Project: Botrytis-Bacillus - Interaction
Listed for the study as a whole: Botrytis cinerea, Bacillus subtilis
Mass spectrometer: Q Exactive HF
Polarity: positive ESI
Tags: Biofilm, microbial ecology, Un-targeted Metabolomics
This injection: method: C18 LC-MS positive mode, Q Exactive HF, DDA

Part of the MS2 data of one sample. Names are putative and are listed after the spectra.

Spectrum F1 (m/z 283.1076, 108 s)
dominant [> 60 %]: 283.1075 [C16H15N2O3+ precursor]
major [25–60 %]: 211.0866 [C13H11N2O+ (loss of C3H4O2)],239.0814 [C14H11N2O2+ (loss of C2H4O)]
minor [5–25 %]: 185.0710 [C11H9N2O+ (loss of C5H6O2)],213.0657 [C12H9N2O2+ (loss of C4H6O)],235.0865 [C15H11N2O+ (loss of CH4O2)],247.0865 [C16H11N2O+ (loss of 2 H2O)],265.0973 [C16H13N2O2+ (loss of H2O)]
trace [≤ 5 %]: 167.0602 [C11H7N2+],169.0759 [C11H9N2+],206.0839,207.0911,208.0997,218.7823,219.0918 [C15H11N2+ (loss of CH2O2 + H2O)],222.0787 [C14H10N2O+•],223.0864 [C14H11N2O+ (loss of C2H4O2)],236.0948,237.1019 [C15H13N2O+ (loss of CH2O2)],253.0964,268.9785,269.0021
Spectrum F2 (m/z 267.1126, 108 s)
dominant [> 60 %]: 267.1127 [C16H15N2O2+ precursor]
major [25–60 %]: 223.0862 [C14H11N2O+ (loss of C2H4O)]
minor [5–25 %]: 185.0712 [C11H9N2O+ (loss of C5H6O)],208.0994 [C14H12N2+•],211.0866 [C13H11N2O+ (loss of C3H4O)],221.1074 [C15H13N2+ (loss of CH2O2)],249.1019 [C16H13N2O+ (loss of H2O)]
trace [≤ 5 %]: 74.0037,91.0576,141.0690,165.0550,177.0546,179.0701,182.0839 [C12H10N2+•],193.0504,193.0747,203.0692,206.0841,207.0918 [C14H11N2+ (loss of C2H4O2)],213.0652,221.0830,232.8092
Spectrum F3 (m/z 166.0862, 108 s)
dominant [> 60 %]: 120.0810 [C8H10N+ (loss of CH2O2)]
major [25–60 %]: 166.0861 [C9H12NO2+ precursor]
minor [5–25 %]: 56.9655,70.0657 [C4H8N+ (loss of C5H4O2)],108.0445 [C6H6NO+ (loss of C3H6O)],124.0755 [C7H10NO+ (loss of C2H2O)],148.0756 [C9H10NO+ (loss of H2O)],152.0649,161.0700
trace [≤ 5 %]: 69.0705,96.0448,103.0541,109.0760,110.0362,121.0649,125.1475,128.0016,132.9616,138.0547,138.0909,138.1288,143.0599
Spectrum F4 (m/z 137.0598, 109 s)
dominant [> 60 %]: 137.0598 [C8H9O2+ precursor]
major [25–60 %]: 91.0548 [C7H7+ (loss of CH2O2)],93.0704 [C7H9+ (loss of CO2)],105.0338 [C7H5O+ (loss of CH4O)]
minor [5–25 %]: 53.0393 [C4H5+ (loss of C4H4O2)],81.0705 [C6H9+ (loss of C2O2)],95.0498 [C6H7O+ (loss of C2H2O)],95.0861,105.0451,109.0650 [C7H9O+ (loss of CO)]
trace [≤ 5 %]: 67.0553 [C5H7+ (loss of C3H2O2)],80.0499,109.1018
Spectrum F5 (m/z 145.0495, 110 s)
dominant [> 60 %]: 99.0444 [C5H7O2+ (loss of CH2O2)]
major [25–60 %]: 71.0497 [C4H7O+ (loss of C2H2O3)]
minor [5–25 %]: 53.0393 [C4H5+ (loss of C2H4O4)],55.0185 [C3H3O+ (loss of C3H6O3)],56.9655,81.0339 [C5H5O+ (loss of CH2O2 + H2O)],100.1124,127.0389 [C6H7O3+ (loss of H2O)],145.0497 [C6H9O4+ precursor]
trace [≤ 5 %]: 57.0342 [C3H5O+ (loss of C3H4O3)],70.0657,71.0137,85.0288 [C4H5O2+ (loss of C2H4O2)],91.0554,117.0702,121.9659,122.0196
Spectrum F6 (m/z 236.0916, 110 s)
dominant [> 60 %]: 190.0862 [C11H12NO2+ (loss of CH2O2)]
major [25–60 %]: 236.0914 [C12H14NO4+ precursor]
minor [5–25 %]: 146.0967 [C10H12N+ (loss of C2H2O4)],148.0756 [C9H10NO+ (loss of C3H4O3)],164.0705 [C9H10NO2+ (loss of C3H4O2)],190.1593,192.1019 [C11H14NO2+ (loss of CO2)],194.0818 [C10H12NO3+ (loss of C2H2O)],218.0801,218.1541
trace [≤ 5 %]: 111.0445,121.0048,121.0652,121.1016,136.0750,144.0805 [C10H10N+ (loss of C2H4O4)],162.0550,172.0755 [C11H10NO+ (loss of CH2O2 + H2O)],176.0709 [C10H10NO2+ (loss of C2H4O2)],190.1196,208.0970 [C11H14NO3+ (loss of CO)],218.1176
Spectrum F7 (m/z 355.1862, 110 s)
dominant [> 60 %]: 211.1440 [C11H19N2O2+],212.1283 [C11H18NO3+],309.1809 [C16H25N2O4+ (loss of CH2O2)]
major [25–60 %]: 70.0658 [C4H8N+],97.0289 [C5H5O2+],194.1178 [C11H16NO2+],319.1649,355.1854 [C17H27N2O6+ precursor]
minor [5–25 %]: 73.0474,86.0970 [C5H12N+],91.0578,138.0548 [C7H8NO2+],139.0866 [C7H11N2O+],166.1228 [C10H16NO+],167.0809 [C8H11N2O2+],196.0972 [C10H14NO3+],221.1292 [C12H17N2O2+],222.0938,223.1436,284.0574,285.0101,337.1790
Spectrum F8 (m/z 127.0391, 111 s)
dominant [> 60 %]: 109.0287 [C6H5O2+ (loss of H2O)]
major [25–60 %]: 81.0341 [C5H5O+ (loss of CH2O2)],127.0391 [C6H7O3+ precursor]
minor [5–25 %]: 53.0393 [C4H5+ (loss of C2H2O3)]
trace [≤ 5 %]: 55.0184 [C3H3O+ (loss of C3H4O2)],57.0342,69.0342,71.0497 [C4H7O+ (loss of C2O2)],79.0547,81.0705,97.0286,99.0443 [C5H7O2+ (loss of CO)],116.9664
Spectrum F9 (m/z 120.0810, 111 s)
dominant [> 60 %]: 120.0809 [C8H10N+ precursor]
major [25–60 %]: 103.0546 [C8H7+ (loss of NH3)]
minor [5–25 %]: 91.0546 [C7H7+ (loss of CH3N)],92.0579,93.0702 [C7H9+ (loss of HCN)],114.9712
trace [≤ 5 %]: 78.9503,92.0500 [C6H6N+ (loss of C2H4)]
Spectrum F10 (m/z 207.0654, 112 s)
dominant [> 60 %]: 133.0648 [C9H9O+ (loss of C2H2O3)],161.0597 [C10H9O2+ (loss of CH2O2)]
major [25–60 %]: 105.0703 [C8H9+],189.0544 [C11H9O3+ (loss of H2O)],207.0649 [C11H11O4+ precursor]
minor [5–25 %]: 79.0547 [C6H7+],85.0288 [C4H5O2+],91.0546 [C7H7+],95.0859,107.0489 [C7H7O+],107.0856 [C8H11+ (loss of C3O4)],109.0649 [C7H9O+ (loss of C4H2O3)],115.0543 [C9H7+ (loss of C2H4O4)],117.0698 [C9H9+ (loss of C2H2O4)],119.0490 [C8H7O+ (loss of C3H4O3)],119.0854 [C9H11+ (loss of C2O4)],123.0435 [C7H7O2+ (loss of C4H4O2)],123.0805 [C8H11O+ (loss of C3O3)],123.1169,149.0958,179.0698 [C10H11O3+ (loss of CO)],179.0894
Spectrum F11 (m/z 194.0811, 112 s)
dominant [> 60 %]: 120.0810 [C8H10N+ (loss of C2H2O3)]
major [25–60 %]: 124.0395 [C6H6NO2+ (loss of C4H6O)],148.0757 [C9H10NO+ (loss of CH2O2)],194.0813 [C10H12NO3+ precursor]
minor [5–25 %]: 67.0547 [C5H7+],82.0658 [C5H8N+],85.0654 [C5H9O+],105.0700 [C8H9+ (loss of C2H3NO3)],108.0450 [C6H6NO+ (loss of C4H6O2)],124.0757 [C7H10NO+ (loss of C3H2O2)],134.0600 [C8H8NO+ (loss of C2H4O2)],135.0445 [C8H7O2+ (loss of C2H5NO)],138.0550 [C7H8NO2+ (loss of C3H4O)],148.1122,149.0595 [C9H9O2+ (loss of CH3NO)],152.0707 [C8H10NO2+ (loss of C2H2O)],166.0866 [C9H12NO2+ (loss of CO)],166.1224,176.0706 [C10H10NO2+ (loss of H2O)]
trace [≤ 5 %]: 94.0656,106.0651,121.0651 [C8H9O+ (loss of C2H3NO2)]
Spectrum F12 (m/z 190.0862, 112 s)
dominant [> 60 %]: 190.0862 [C11H12NO2+ precursor]
major [25–60 %]: 130.0651 [C9H8N+ (loss of C2H4O2)]
minor [5–25 %]: 120.0810 [C8H10N+ (loss of C3H2O2)],144.0812 [C10H10N+ (loss of CH2O2)],146.0966 [C10H12N+ (loss of CO2)],162.0914 [C10H12NO+ (loss of CO)],167.0556,169.0525,172.0755 [C11H10NO+ (loss of H2O)]
trace [≤ 5 %]: 57.0704,60.0450 [C2H6NO+]
Spectrum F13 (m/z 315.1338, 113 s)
dominant [> 60 %]: 283.1075 [C16H15N2O3+ (loss of CH4O)]
minor [5–25 %]: 185.0710 [C11H9N2O+],211.0865 [C13H11N2O+],235.0866 [C15H11N2O+ (loss of C2H8O3)],239.0813 [C14H11N2O2+ (loss of C3H8O2)],247.0864 [C16H11N2O+ (loss of CH8O3)],265.0970 [C16H13N2O2+ (loss of CH6O2)]
trace [≤ 5 %]: 169.0761,213.0659,219.0915,222.0788,223.0866,236.0943,237.1019
Spectrum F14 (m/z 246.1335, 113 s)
dominant [> 60 %]: 86.0969 [C5H12N+]
major [25–60 %]: 114.0551 [C5H8NO2+],182.1178 [C10H16NO2+ (loss of CH2O2 + H2O)]
minor [5–25 %]: 69.0704 [C5H9+],87.0442 [C4H7O2+],115.0389 [C5H7O3+],121.0647,132.1017 [C6H14NO2+],144.0650,200.1282 [C10H18NO3+ (loss of CH2O2)],220.8901,228.0657,228.0999,228.1231 [C11H18NO4+ (loss of H2O)],241.1971
trace [≤ 5 %]: 98.0603 [C5H8NO+],105.0702,144.9032,200.0699
Spectrum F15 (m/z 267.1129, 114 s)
dominant [> 60 %]: 267.1126 [C16H15N2O2+ precursor]
major [25–60 %]: 223.0863 [C14H11N2O+ (loss of C2H4O)]
minor [5–25 %]: 141.0698 [C11H9+],185.0714 [C11H9N2O+ (loss of C5H6O)],211.0861 [C13H11N2O+ (loss of C3H4O)],221.1070 [C15H13N2+ (loss of CH2O2)],249.1021 [C16H13N2O+ (loss of H2O)]
trace [≤ 5 %]: 67.9363,91.0578,140.0710 [C7H10NO2+],141.0550,161.0606 [C10H9O2+],169.0762 [C11H9N2+ (loss of C5H6O2)],182.0838,189.0540,203.0697,207.0906,208.0997
Spectrum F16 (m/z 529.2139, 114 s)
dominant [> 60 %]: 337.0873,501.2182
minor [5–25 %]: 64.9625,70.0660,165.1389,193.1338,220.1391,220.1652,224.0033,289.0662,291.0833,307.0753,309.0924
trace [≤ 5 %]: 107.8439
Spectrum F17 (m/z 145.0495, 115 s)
dominant [> 60 %]: 99.0444 [C5H7O2+ (loss of CH2O2)]
major [25–60 %]: 71.0497 [C4H7O+ (loss of C2H2O3)]
minor [5–25 %]: 53.0392 [C4H5+ (loss of C2H4O4)],55.0184 [C3H3O+ (loss of C3H6O3)],56.9655,57.0341 [C3H5O+ (loss of C3H4O3)],81.0340 [C5H5O+ (loss of CH2O2 + H2O)],117.0699,122.0191,127.0394 [C6H7O3+ (loss of H2O)],145.0495 [C6H9O4+ precursor]
trace [≤ 5 %]: 70.0657,85.0287,86.0024,86.0978,100.1122,110.0362,121.9663
Spectrum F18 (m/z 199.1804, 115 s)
dominant [> 60 %]: 74.0970 [C4H12N+]
major [25–60 %]: 100.0760 [C5H10NO+ (loss of C6H13N)],199.1806 [C11H23N2O+ precursor]
minor [5–25 %]: 72.0448 [C3H6NO+],83.0858 [C6H11+],125.0707,127.0388,153.0909,181.0855
trace [≤ 5 %]: 57.0340,70.0654,72.0810,95.0490,111.0441,124.1135,125.0601,125.0963,143.0855
Spectrum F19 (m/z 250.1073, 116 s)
dominant [> 60 %]: 204.1019 [C12H14NO2+ (loss of CH2O2)],250.1072 [C13H16NO4+ precursor]
major [25–60 %]: 222.1124 [C12H16NO3+ (loss of CO)],232.0966 [C13H14NO3+ (loss of H2O)]
minor [5–25 %]: 140.0706 [C7H10NO2+],162.0916 [C10H12NO+ (loss of C3H4O3)],168.0653 [C8H10NO3+ (loss of C5H6O)],176.1070 [C11H14NO+ (loss of C2H2O3)],178.0863 [C10H12NO2+ (loss of C3H4O2)],186.0912 [C12H12NO+ (loss of CH2O2 + H2O)],190.0865 [C11H12NO2+ (loss of C2H4O2)],206.1174 [C12H16NO2+ (loss of CO2)],221.7790
trace [≤ 5 %]: 70.0656,84.0446,161.0839,168.0798,204.0688,211.1435,214.0861
Spectrum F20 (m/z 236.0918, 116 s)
dominant [> 60 %]: 190.0862 [C11H12NO2+ (loss of CH2O2)]
major [25–60 %]: 236.0916 [C12H14NO4+ precursor]
minor [5–25 %]: 146.0966 [C10H12N+ (loss of C2H2O4)],190.1588,192.1021 [C11H14NO2+ (loss of CO2)],218.0811 [C12H12NO3+ (loss of H2O)],218.1538
trace [≤ 5 %]: 111.0441,120.0807,121.0650,144.0810,148.0395,148.0756,162.0551 [C9H8NO2+ (loss of C3H6O2)],162.0913,164.0696,172.0759,176.0704,190.1065,194.0815 [C10H12NO3+ (loss of C2H2O)],208.0972,221.8685
Spectrum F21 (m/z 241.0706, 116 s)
dominant [> 60 %]: 177.0546 [C10H9O3+ (loss of CH2O2 + H2O)],193.0495 [C10H9O4+ (loss of CH4O2)]
major [25–60 %]: 165.0546 [C9H9O3+ (loss of C2H4O3)],179.0700,205.0494 [C11H9O4+ (loss of 2 H2O)]
minor [5–25 %]: 121.0647 [C8H9O+],133.0648,137.0598 [C8H9O2+],149.0600 [C9H9O2+ (loss of C2H4O4)],161.0598,223.0609 [C11H11O5+ (loss of H2O)]
trace [≤ 5 %]: 86.0967,102.9167,105.0697,127.0388,131.0485,151.0749,179.0337,195.0652 [C10H11O4+ (loss of CH2O2)],223.0832
Spectrum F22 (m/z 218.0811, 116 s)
dominant [> 60 %]: 95.0495 [C6H7O+],172.0755 [C11H10NO+ (loss of CH2O2)],200.0704 [C12H10NO2+ (loss of H2O)]
major [25–60 %]: 144.0808 [C10H10N+ (loss of C2H2O3)],218.0813 [C12H12NO3+ precursor]
minor [5–25 %]: 57.0705,80.0500 [C5H6N+],106.0502,117.0698 [C9H9+],130.0651 [C9H8N+ (loss of C3H4O3)],143.0730,146.0601 [C9H8NO+ (loss of C3H4O2)],154.0648 [C11H8N+ (loss of CH2O2 + H2O)],158.0595 [C10H8NO+ (loss of C2H4O2)],160.0756 [C10H10NO+ (loss of C2H2O2)],162.0910 [C10H12NO+ (loss of C2O2)],170.0603 [C11H8NO+ (loss of CH4O2)],176.0701 [C10H10NO2+ (loss of C2H2O)],182.0597 [C12H8NO+ (loss of 2 H2O)],188.0702 [C11H10NO2+ (loss of CH2O)],190.0864 [C11H12NO2+ (loss of CO)],201.0776
Spectrum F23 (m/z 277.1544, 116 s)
dominant [> 60 %]: 120.0810 [C8H10N+],136.0757 [C8H10NO+]
major [25–60 %]: 84.0449 [C4H6NO+],86.0969 [C5H12N+],107.0494 [C7H7O+],166.0861 [C9H12NO2+],204.1380 [C13H18NO+ (loss of C2H3NO2)]
minor [5–25 %]: 114.0918 [C6H12NO+],171.1130 [C8H15N2O2+],231.1132 [C13H15N2O2+ (loss of C2H6O)],232.1329 [C14H18NO2+ (loss of CH3NO)],249.1595 [C14H21N2O2+ (loss of CO)],277.1550 [C15H21N2O3+ precursor]
trace [≤ 5 %]: 69.0705 [C5H9+],72.0814,91.0550,119.0495,121.0656,126.0915,147.0441,149.0593,186.0917 [C12H12NO+ (loss of C3H9NO2)]
Spectrum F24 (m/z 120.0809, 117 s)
dominant [> 60 %]: 120.0810 [C8H10N+ precursor]
major [25–60 %]: 103.0546 [C8H7+ (loss of NH3)]
minor [5–25 %]: 92.0582,93.0701 [C7H9+ (loss of HCN)],114.9711
trace [≤ 5 %]: 78.9504,91.0548 [C7H7+ (loss of CH3N)]
Spectrum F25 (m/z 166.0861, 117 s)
dominant [> 60 %]: 120.0809 [C8H10N+ (loss of CH2O2)],124.0758 [C7H10NO+ (loss of C2H2O)]
major [25–60 %]: 166.0860 [C9H12NO2+ precursor]
minor [5–25 %]: 56.9655,67.0549 [C5H7+ (loss of C4H5NO2)],82.0657 [C5H8N+ (loss of C4H4O2)],85.0653 [C5H9O+ (loss of C4H3NO)],103.0544 [C8H7+ (loss of CH5NO2)],148.0756 [C9H10NO+ (loss of H2O)],148.1121,152.0648,161.0703
trace [≤ 5 %]: 57.0704 [C4H9+],70.0657,80.0497,93.0700,94.0653,96.0809,107.0492 [C7H7O+ (loss of C2H5NO)],108.0443 [C6H6NO+ (loss of C3H6O)],131.0496,143.0598

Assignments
F1 (283.1076): The ion is C16H15N2O3+.
F2 (267.1126): The ion is C16H15N2O2+.
Possible structures for C16H14N2O2 [M+H]+ (probability): CC(O)C1Cc2nccc3c4ccccc4n(c23)C1=O 0.23 | CC(=O)CCC(=O)c1nccc2c1[nH]c1ccccc12 (in silico) 0.11 | something else 0.66
F3 (166.0862): Likely formula C9H11NO2 ([M+H]+, ion C9H12NO2+).
Possible structures for C9H11NO2 [M+H]+ (probability): Phenylalanine, NC(Cc1ccccc1)C(=O)O 0.17 | something else 0.83
F4 (137.0598): The ion is C8H9O2+. Likely class: Benzene and substituted derivatives.
F5 (145.0495): The ion is C6H9O4+. May be an in-source fragment.
F6 (236.0916): Likely formula C12H13NO4 ([M+H]+, ion C12H14NO4+).
F7 (355.1862): Likely formula C17H26N2O6 ([M+H]+, ion C17H27N2O6+).
Possible structures for C17H26N2O6 [M+H]+ (probability): CC(C)CC1C(=O)N2CCCC2C2(O)OC(C(=O)O)(C(C)C)C(=O)N12 0.48 | something else 0.52
F8 (127.0391): The ion is C6H7O3+.
F9 (120.0810): The ion is C8H10N+.
F10 (207.0654): The ion is C11H11O4+.
F11 (194.0811): Likely formula C10H11NO3 ([M+H]+, ion C10H12NO3+).
Possible structures for C10H11NO3 [M+H]+ (probability): N-Formyl-phenylalanine, O=CNC(Cc1ccccc1)C(=O)O 0.27 | something else 0.73
F12 (190.0862): The ion is C11H12NO2+. May be an in-source fragment.
F13 (315.1338): Likely formula C17H18N2O4 ([M+H]+, ion C17H19N2O4+).
Possible structures for C17H18N2O4 [M+H]+ (probability): COC(CC(=O)c1nccc2c1[nH]c1ccccc12)C(O)CO (in silico) 0.18 | something else 0.82
F14 (246.1335): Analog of 2-(3-carboxypropanoylamino)-3-methylpentanoic acid (CCC(C)C(NC(=O)CCC(=O)O)C(=O)O); mass difference +14.0157, +CH2. Formula C11H19NO5, [M+H]+. Suggests one more CH2 (methylated form or homolog). The link is tentative.
F15 (267.1129): The ion is C16H15N2O2+.
Possible structures for C16H14N2O2 [M+H]+ (probability): CC(O)C1Cc2nccc3c4ccccc4n(c23)C1=O 0.23 | CC(=O)CCC(=O)c1nccc2c1[nH]c1ccccc12 (in silico) 0.11 | something else 0.66
F16 (529.2139): Unassigned.
F17 (145.0495): The ion is C6H9O4+. May be an in-source fragment.
F18 (199.1804): Likely formula C11H22N2O ([M+H]+, ion C11H23N2O+).
Possible structures for C11H22N2O [M+H]+ (probability): 3-cyclohexyl-1,1-diethylurea, CCN(CC)C(=O)NC1CCCCC1 0.20 | something else 0.80
F19 (250.1073): The ion is C13H16NO4+.
F20 (236.0918): Likely formula C12H13NO4 ([M+H]+, ion C12H14NO4+).
F21 (241.0706): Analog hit: Asperochrin F | CC1OC(=O)c2c(ccc(O)c2O)C1O | [M+H]+ | delta +30.0106 | +CH2O. So [M+H]+ of C11H12O6. The link is tentative.
F22 (218.0811): The ion is C12H12NO3+.
Possible structures for C12H13NO4 [M+H-H2O]+ (probability): O=Cc1ccc(CO)n1Cc1ccc(CO)o1 0.30 | something else 0.70
F23 (277.1544): The ion is C15H21N2O3+. Likely class: Carboxylic acids and derivatives.
Possible structures (probability): Cyclo(Tyr-Leu), CC(C)CC1NC(=O)C(Cc2ccc(O)cc2)NC1=O as [M+H]+ 0.22 | CCC(C)C1NC(=O)C(Cc2ccc(O)cc2)NC1=O as [M+H]+ 0.21 | H-Leu-Tyr-OH, CC(C)CC(N)C(=O)NC(Cc1ccc(O)cc1)C(=O)O as [M+H-H2O]+ 0.03 | something else 0.54
F24 (120.0809): The ion is C8H10N+.
F25 (166.0861): The ion is C9H12NO2+.
